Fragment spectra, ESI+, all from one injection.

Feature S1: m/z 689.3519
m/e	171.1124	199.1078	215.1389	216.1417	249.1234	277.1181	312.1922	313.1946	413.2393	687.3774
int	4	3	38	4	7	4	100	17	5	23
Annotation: Likely formula C33H48N6O10 ([M+H]+, ion C33H49N6O10+). Likely class: Polypeptides. Retention 241 s.
Possible structures for C33H48N6O10 [M+H]+ (probability): CC(C)C(NC(=O)C1CCCN1C(=O)C1CCCN1C(=O)C(NC(=O)C(Cc1ccccc1)NC(=O)C(N)CCC(=O)O)C(C)O)C(=O)O (in silico), p=21%; not listed, p=79%

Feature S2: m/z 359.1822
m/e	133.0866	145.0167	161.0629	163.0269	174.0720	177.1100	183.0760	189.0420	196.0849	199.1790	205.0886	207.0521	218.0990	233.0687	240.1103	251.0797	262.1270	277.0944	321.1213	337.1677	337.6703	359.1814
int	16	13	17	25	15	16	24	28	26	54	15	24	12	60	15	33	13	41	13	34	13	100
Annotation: No confident match or formula. Retention 259 s.

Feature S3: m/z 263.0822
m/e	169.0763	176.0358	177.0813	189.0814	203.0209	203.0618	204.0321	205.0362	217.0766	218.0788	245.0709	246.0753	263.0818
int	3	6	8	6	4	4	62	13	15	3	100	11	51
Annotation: Likely formula C13H11FN2O3 ([M+H]+, ion C13H12FN2O3+). Retention 269 s.
Possible structures for C13H11FN2O3 [M+H]+ (probability): Nc1cc2c(cc1F)c(=O)c(C(=O)O)cn2C1CC1, p=38%; not listed, p=62%

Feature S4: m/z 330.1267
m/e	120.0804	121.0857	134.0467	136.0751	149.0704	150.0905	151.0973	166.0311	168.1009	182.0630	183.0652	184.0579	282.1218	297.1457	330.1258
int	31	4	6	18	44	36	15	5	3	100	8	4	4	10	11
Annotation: [M+H]+ of Ufiprazole (C17H19N3O2S); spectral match. COc1ccc2[nH]c(SCc3ncc(C)c(OC)c3C)nc2c1. Class: Organoheterocyclic compounds > Benzimidazoles. Retention 272 s.

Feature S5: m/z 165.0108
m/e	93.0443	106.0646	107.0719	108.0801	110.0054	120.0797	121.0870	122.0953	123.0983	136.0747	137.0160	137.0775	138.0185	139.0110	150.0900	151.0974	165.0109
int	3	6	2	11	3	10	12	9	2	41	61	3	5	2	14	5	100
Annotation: Unassigned. Retention 273 s.

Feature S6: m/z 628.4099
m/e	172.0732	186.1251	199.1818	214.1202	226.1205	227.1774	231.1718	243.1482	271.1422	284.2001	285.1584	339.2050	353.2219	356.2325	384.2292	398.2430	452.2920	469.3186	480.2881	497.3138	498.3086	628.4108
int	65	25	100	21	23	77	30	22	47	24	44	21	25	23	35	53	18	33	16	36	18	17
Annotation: Likely formula C29H53N7O8 ([M+H]+, ion C29H54N7O8+). Retention 277 s.

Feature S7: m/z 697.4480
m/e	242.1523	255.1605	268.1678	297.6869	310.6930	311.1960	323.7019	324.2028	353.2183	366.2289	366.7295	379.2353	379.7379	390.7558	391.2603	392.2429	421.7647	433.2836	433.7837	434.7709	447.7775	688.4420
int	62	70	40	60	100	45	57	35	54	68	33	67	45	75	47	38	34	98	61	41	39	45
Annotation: Not annotated. Retention 282 s.

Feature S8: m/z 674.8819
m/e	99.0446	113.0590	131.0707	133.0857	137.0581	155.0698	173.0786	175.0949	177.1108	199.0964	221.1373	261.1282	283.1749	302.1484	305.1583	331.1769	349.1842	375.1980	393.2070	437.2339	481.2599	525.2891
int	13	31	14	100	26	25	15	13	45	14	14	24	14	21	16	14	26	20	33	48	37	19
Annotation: Unknown. Retention 298 s.

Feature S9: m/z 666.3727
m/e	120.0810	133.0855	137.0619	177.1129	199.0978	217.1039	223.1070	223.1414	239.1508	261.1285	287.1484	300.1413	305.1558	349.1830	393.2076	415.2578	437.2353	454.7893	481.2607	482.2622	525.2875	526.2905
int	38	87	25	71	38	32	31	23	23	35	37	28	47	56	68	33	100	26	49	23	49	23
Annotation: Unassigned. Retention 298 s.

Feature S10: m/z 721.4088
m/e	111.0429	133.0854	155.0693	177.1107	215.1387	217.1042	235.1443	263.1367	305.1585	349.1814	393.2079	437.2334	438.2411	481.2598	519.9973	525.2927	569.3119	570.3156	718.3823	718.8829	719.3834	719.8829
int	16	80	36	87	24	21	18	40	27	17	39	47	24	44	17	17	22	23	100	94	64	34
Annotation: Not annotated. Retention 302 s.

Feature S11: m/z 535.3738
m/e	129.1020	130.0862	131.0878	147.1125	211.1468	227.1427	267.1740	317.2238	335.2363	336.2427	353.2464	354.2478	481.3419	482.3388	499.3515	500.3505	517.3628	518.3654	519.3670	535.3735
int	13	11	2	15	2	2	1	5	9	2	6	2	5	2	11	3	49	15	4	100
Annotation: Likely formula C30H50N2O6 ([M+H]+, ion C30H51N2O6+). Likely class: Steroids and steroid derivatives. Retention 310 s.
Possible structures for C30H50N2O6 [M+H]+ (probability): CC(CCC(=O)NC(CCCCN)C(=O)O)C1CCC2C3C(=O)CC4CC(O)CCC4(C)C3CC(O)C12C (in silico), p=18%; not listed, p=82%

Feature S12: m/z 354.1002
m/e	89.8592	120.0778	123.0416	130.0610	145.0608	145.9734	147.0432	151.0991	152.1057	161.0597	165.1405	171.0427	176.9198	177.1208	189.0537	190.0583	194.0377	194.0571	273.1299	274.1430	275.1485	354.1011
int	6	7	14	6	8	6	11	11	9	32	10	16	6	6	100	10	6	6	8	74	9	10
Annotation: Likely formula C16H19NO6S ([M+H]+, ion C16H20NO6S+). Retention 320 s.
Possible structures for C16H19NO6S [M+H]+ (probability): O=C(C=CC=Cc1ccc(O)c(OS(=O)(=O)O)c1)N1CCCCC1 (in silico), p=8%; O=C(C=CC=Cc1ccc(OS(=O)(=O)O)c(O)c1)N1CCCCC1 (in silico), p=7%; not listed, p=85%

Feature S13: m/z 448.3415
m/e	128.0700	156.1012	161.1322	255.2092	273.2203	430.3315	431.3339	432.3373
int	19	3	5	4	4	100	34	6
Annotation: Composition C27H46NO4+; not identified further. Likely class: Steroids and steroid derivatives. Retention 328 s.

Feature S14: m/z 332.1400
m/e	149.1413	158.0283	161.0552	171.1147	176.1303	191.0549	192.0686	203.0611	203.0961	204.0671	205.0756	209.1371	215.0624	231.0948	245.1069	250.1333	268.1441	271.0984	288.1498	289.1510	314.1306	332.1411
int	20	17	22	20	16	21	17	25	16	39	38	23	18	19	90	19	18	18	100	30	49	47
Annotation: Likely formula C17H18FN3O3 ([M+H]+, ion C17H19FN3O3+). Likely class: Quinolines and derivatives. Retention 331 s.

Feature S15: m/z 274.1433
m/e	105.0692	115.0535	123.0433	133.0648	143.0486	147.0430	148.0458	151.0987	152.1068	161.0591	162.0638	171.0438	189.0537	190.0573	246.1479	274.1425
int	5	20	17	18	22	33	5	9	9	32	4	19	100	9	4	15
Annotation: Composition C16H20NO3+; not identified further. Retention 336 s.

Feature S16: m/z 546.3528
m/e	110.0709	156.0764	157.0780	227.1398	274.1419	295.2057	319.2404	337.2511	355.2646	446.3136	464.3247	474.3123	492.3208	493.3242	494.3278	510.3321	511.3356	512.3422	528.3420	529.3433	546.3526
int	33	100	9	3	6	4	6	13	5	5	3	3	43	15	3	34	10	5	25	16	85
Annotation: C30H47N3O6, seen as [M+H]+. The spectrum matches His-CA, CC(CCC(=O)NC(Cc1c[nH]cn1)C(=O)O)C1CCC2C3C(O)CC4CC(O)CCC4(C)C3CC(O)C12C (MSI level 2). Retention 336 s.

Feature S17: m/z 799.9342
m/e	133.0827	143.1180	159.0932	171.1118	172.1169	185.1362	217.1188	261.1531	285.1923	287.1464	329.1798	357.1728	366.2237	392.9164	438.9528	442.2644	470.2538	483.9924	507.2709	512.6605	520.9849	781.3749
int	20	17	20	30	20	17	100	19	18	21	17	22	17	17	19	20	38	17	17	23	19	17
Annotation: No annotation. Retention 337 s.

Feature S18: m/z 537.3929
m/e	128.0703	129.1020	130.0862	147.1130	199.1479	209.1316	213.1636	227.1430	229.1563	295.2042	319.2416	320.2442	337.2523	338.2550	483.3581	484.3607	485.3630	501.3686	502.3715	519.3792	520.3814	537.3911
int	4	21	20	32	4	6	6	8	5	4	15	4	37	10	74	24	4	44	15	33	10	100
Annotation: C30H52N2O6, seen as [M+H]+. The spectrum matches Lys-CA, CC(CCC(=O)NC(CCCCN)C(=O)O)C1CCC2C3C(O)CC4CC(O)CCC4(C)C3CC(O)C12C (MSI level 2). Retention 339 s.

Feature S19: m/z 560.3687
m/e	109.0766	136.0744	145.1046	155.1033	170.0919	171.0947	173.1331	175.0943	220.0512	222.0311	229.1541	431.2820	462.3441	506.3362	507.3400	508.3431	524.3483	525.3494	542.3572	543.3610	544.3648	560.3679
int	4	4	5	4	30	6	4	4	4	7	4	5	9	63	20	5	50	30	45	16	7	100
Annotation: Likely formula C31H49N3O6 ([M+H]+, ion C31H50N3O6+). Likely class: Steroids and steroid derivatives. Retention 339 s.
Possible structures for C31H49N3O6 [M+H]+ (probability): CC(CCC(=O)NC(Cc1cncn1C)C(=O)O)C1CCC2C3C(O)CC4CC(O)CCC4(C)C3CC(O)C12C (in silico), p=22%; not listed, p=78%

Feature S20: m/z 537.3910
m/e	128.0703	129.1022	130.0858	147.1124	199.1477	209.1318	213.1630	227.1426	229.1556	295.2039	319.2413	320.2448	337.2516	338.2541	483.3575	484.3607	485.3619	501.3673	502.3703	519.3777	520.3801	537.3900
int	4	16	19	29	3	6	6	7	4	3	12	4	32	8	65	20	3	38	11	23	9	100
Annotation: Likely formula C30H52N2O6 ([M+H]+, ion C30H53N2O6+). Retention 340 s.
Possible structures for C30H52N2O6 [M+H]+ (probability): Lys-CA, CC(CCC(=O)NC(CCCCN)C(=O)O)C1CCC2C3C(O)CC4CC(O)CCC4(C)C3CC(O)C12C, p=30%; CC(CCC(=O)NC(CCCCN)C(=O)O)C1CCC2C3CC(O)C4CC(O)CCC4(C)C3CC(O)C12C (in silico), p=5%; not listed, p=65%

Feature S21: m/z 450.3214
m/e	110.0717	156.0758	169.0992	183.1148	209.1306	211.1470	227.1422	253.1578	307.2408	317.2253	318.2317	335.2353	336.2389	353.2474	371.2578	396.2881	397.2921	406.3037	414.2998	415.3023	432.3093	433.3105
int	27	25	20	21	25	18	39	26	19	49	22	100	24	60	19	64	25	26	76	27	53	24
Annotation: Likely formula C26H43NO5 ([M+H]+, ion C26H44NO5+). Likely class: Steroids and steroid derivatives. Retention 345 s.
Possible structures for C26H43NO5 [M+H]+ (probability): CC(CCC(=O)OCCN)C1CCC2C3C(=O)CC4CC(O)CCC4(C)C3CC(O)C12C (in silico), p=19%; CC(CCC(=O)NCCO)C1CCC2C3C(=O)CC4CC(O)CCC4(C)C3CC(O)C12C (in silico), p=3%; not listed, p=78%

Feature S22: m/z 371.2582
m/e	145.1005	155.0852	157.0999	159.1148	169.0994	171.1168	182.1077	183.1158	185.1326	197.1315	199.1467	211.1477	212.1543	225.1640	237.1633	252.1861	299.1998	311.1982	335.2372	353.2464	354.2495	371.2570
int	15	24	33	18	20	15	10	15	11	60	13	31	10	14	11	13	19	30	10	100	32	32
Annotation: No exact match. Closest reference: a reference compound, CC(CCC(=O)O)C1CCC2(O)C3C(O)CC4CC(O)CCC4(C)C3CCC12C ([M+H-2H2O]+ 373.2737), shifted by -2.0157 (-H2). That gives C24H35O3+. The formula is firmer than the structure. Co-elutes with S21, which gives this ion as a fragment: possibly formed in the source. Retention 347 s.

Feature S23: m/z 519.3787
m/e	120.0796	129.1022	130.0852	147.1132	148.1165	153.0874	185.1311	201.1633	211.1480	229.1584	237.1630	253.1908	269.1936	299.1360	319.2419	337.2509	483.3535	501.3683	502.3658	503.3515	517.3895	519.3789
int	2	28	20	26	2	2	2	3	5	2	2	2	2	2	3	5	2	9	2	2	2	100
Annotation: Composition C30H51N2O5+; not identified further. Retention 352 s.

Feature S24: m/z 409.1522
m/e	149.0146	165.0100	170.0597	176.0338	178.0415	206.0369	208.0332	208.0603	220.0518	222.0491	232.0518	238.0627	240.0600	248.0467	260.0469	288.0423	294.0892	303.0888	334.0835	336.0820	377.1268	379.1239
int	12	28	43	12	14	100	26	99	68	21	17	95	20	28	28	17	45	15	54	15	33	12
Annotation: Level 2: amlodipine | C20H25ClN2O5 | [M+H]+ | CCOC(=O)C1=C(COCCN)NC(C)=C(C(=O)OC)C1c1ccccc1Cl The spectrum does not separate it from CCOC(=O)C1=C(COCCN)N=C(C)C(C(=O)OC)C1c1ccccc1Cl. Compound class: Organoheterocyclic compounds > Pyridines and derivatives. Retention 361 s.

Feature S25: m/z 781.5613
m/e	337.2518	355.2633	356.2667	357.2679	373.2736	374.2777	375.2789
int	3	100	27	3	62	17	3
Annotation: Composition C48H77O8+; not identified further. Likely class: Steroids and steroid derivatives. Retention 363 s.

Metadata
Organisms in the study include: Homo sapiens, Rattus norvegicus
Mass spectrometer: maXis
Preparation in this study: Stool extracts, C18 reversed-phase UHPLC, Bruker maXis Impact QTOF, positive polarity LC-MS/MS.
Run details: method: C18 RP-UHPLC, positive mode, Bruker maXis Impact; material: stool
Study: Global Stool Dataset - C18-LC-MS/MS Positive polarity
Tags: Stool
MassIVE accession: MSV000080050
